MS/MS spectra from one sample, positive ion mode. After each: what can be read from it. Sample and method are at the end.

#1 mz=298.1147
84.0776 6
91.0560 7
128.0432 7
135.0299 22
149.0465 7 C6H5N4O+
152.0567 100 C5H6N5O+
153.0625 8
166.0724 46 C6H8N5O+
167.0740 6
201.0970 6
Best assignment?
The ion is C11H16N5O5+. Estimated probability 0.99. RT = 75 s

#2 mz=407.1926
86.0607 56 C4H8NO+
86.0965 6 C5H12N+
120.0816 43 C8H10N+
129.1030 7 C6H13N2O+
143.0809 30 C6H11N2O2+
147.0766 8 C5H11N2O3+
171.0774 32 C7H11N2O3+
233.1275 11 C13H17N2O2+
260.1240 100 C10H18N3O5+
261.1242 15 C14H17N2O3+
Which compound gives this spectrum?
C19H27N4O6+; most likely C19H26N4O6 as [M+H]+. No structure assigned. Likely class: Carboxylic acids and derivatives. Estimated probability 0.97. RT = 139 s.
Possible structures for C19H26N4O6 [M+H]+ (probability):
CC(NC(=O)CNC(=O)C1CC(O)CN1C(=O)C(N)Cc1ccccc1)C(=O)O (in silico), p=0.20
other, p=0.80

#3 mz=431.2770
107.0836 1
159.1199 1
199.1467 1
355.2646 12 C24H35O2+ loss of H5NaO3
356.2671 4
393.2104 2
394.2115 1
411.2221 4
429.2353 6
431.2773 100 C24H40NaO5+ (precursor)
Identity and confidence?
[M+Na]+ of C24H40O5: cholic acid, CC(CCC(=O)O)C1CCC2C3C(O)CC4CC(O)CCC4(C)C3CC(O)C12C, or an isomer much like it. Estimated probability 0.92. RT = 291 s.
Possible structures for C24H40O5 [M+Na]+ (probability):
cholic acid, CC(CCC(=O)O)C1CCC2C3C(O)CC4CC(O)CCC4(C)C3CC(O)C12C, p=0.38
1,3,12-Trihydroxycholan-24-oic acid, CC(CCC(=O)O)C1CCC2C3CCC4CC(O)CC(O)C4(C)C3CC(O)C12C, p=0.09
3alpha,11beta,12beta-Trihydroxy-5beta-cholan-24-oic Acid, CC(CCC(=O)O)C1CCC2C3CCC4CC(O)CCC4(C)C3C(O)C(O)C12C, p=0.07
3alpha,12alpha,15alpha-Trihydroxy-5beta-cholan-24-oic Acid, CC(CCC(=O)O)C1CC(O)C2C3CCC4CC(O)CCC4(C)C3CC(O)C12C, p=0.05
3alpha,12alpha,16alpha-Trihydroxy-5beta-cholan-24-oic Acid, CC(CCC(=O)O)C1C(O)CC2C3CCC4CC(O)CCC4(C)C3CC(O)C21C, p=0.04
other, p=0.37

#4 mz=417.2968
97.1028 21
106.0502 88 C3H8NO3+
116.0331 20
139.1148 12
145.0606 100 C5H9N2O3+
163.0721 14 C5H11N2O4+
219.2127 18
237.2221 45 C16H29O+
266.2473 30 C17H32NO+
415.2808 14
What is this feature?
C21H41N2O6+; most likely C21H40N2O6 as [M+H]+. No structure assigned. Likely class: Carboxylic acids and derivatives. Estimated probability 0.90. RT = 363 s.
Possible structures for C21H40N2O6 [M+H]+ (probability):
CCCCCCCCCCCCCC(O)CC(=O)NCC(=O)NC(CO)C(=O)O (in silico), p=0.18
CC(C)CCCCCCCCCCC(O)CC(=O)NCC(=O)NC(CO)C(=O)O (in silico), p=0.04
other, p=0.78

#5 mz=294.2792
81.0700 7 C6H9+
90.9779 4
98.0604 19 C5H8NO+
110.0594 3 C6H8NO+
112.0760 5 C6H10NO+
158.0991 3
237.1034 4
252.2660 4
266.2821 3
294.2789 100 C19H36NO+ (precursor)
Annotation?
The ion is C19H36NO+. Estimated probability 0.93. RT = 421 s

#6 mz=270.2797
102.0911 17 C5H12NO+
102.1260 10
136.0610 9
182.0446 4
186.2215 100 C12H28N+ loss of C5H8O
187.2251 9
200.2046 6
238.8918 6
254.2464 6
270.2804 37 C17H36NO+ (precursor)
Best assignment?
The ion is C17H36NO+. Estimated probability 0.90. RT = 421 s.
Possible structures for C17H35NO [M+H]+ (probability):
N-dodecylpentanamide, CCCCCCCCCCCCNC(=O)CCCC, p=0.10
3-methyl-N-(10-methylundecyl)butanamide, CC(C)CCCCCCCCCNC(=O)CC(C)C, p=0.04
other, p=0.86

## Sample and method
Species: Bacteroides fragilis
Acquired on: maXis
Sample: material: bacterial culture; method: polar C18 reverse phase, positive ESI, maXis Q-ToF; medium: fecal culture medium with bile salts; time: 72 h anaerobic incubation; extract: methanol; strain: Bacteroides fragilis CL03T12C07
Title: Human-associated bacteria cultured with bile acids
